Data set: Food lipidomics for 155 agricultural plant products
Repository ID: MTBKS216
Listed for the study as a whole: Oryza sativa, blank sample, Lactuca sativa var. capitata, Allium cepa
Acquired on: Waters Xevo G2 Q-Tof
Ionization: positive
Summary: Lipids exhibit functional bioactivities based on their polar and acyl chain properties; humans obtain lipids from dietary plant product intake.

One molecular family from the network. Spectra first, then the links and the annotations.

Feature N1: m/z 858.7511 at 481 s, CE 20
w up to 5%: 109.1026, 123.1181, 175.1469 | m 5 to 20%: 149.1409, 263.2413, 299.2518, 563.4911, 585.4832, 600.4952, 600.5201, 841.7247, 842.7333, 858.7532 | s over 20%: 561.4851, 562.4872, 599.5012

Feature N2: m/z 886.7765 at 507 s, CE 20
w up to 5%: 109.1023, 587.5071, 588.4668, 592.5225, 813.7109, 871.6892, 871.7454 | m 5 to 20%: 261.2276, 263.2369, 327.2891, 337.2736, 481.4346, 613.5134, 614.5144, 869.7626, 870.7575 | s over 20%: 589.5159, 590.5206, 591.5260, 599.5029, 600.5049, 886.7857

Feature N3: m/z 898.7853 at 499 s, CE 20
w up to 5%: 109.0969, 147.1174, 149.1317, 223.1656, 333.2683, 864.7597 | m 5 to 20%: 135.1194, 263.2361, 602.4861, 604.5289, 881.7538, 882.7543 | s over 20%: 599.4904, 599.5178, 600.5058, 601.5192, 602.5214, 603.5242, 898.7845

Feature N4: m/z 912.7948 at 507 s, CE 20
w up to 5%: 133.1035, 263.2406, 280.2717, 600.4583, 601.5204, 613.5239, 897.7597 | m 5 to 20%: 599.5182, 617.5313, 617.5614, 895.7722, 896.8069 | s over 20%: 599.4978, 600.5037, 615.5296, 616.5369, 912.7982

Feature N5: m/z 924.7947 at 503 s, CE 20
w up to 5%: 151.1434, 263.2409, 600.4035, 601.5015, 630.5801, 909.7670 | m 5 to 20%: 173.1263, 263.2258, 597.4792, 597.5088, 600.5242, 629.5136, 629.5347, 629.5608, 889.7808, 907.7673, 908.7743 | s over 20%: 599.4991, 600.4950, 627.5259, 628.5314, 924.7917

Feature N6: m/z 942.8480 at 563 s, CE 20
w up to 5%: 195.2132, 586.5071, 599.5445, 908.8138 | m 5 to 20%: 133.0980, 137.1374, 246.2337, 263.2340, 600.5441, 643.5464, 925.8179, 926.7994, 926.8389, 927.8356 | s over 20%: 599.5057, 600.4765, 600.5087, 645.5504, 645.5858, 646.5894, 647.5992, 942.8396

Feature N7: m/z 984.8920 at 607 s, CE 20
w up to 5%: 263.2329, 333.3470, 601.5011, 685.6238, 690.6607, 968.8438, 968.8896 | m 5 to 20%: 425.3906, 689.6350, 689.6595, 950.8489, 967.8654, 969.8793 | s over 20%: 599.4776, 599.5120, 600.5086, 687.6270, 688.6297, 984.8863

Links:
N3 to N4: +14.0095, +CH2
N1 to N4: +54.0437, +C4H6
N4 to N5: +12.0000, +C
N2 to N4: +26.0183, +C2H2
N4 to N7: +72.0972, +C5H12
N6 to N7: +42.0440, +C3H6

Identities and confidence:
N4: Level 3: TG 55:5 | C58H102O6 | [M+NH4]+.
N3: Fragments: 604.5289 C38H70NO4+, 601.5192 C39H69O4+, 599.5178 C36H71O6+. Ion formula C57H104NO6+; adduct and structure open. Class: Glycerolipids.
N1: Fragment formulas: 599.5012 C39H67O4+, 561.4851 C36H65O4+. [M+NH4]+ of TG 51:4, C54H96O6 (rule-based lipid annotation).
N5: Peaks explained: 600.4950 C38H66NO4+, 599.4991 C39H67O4+. Ion formula C59H106NO6+; adduct and structure open. Class: Glycerolipids.
N2: Main product ions: 599.5029 C39H67O4+, 589.5159 C38H69O4+. Ion C56H104NO6+, likely [M+NH4]+ of C56H100O6; structure open. Class: Glycerolipids.
N7: Ion formula C63H118NO6+; adduct and structure open. Class: Glycerolipids.
N6: Ion formula C60H112NO6+; adduct and structure open. Class: Glycerolipids.
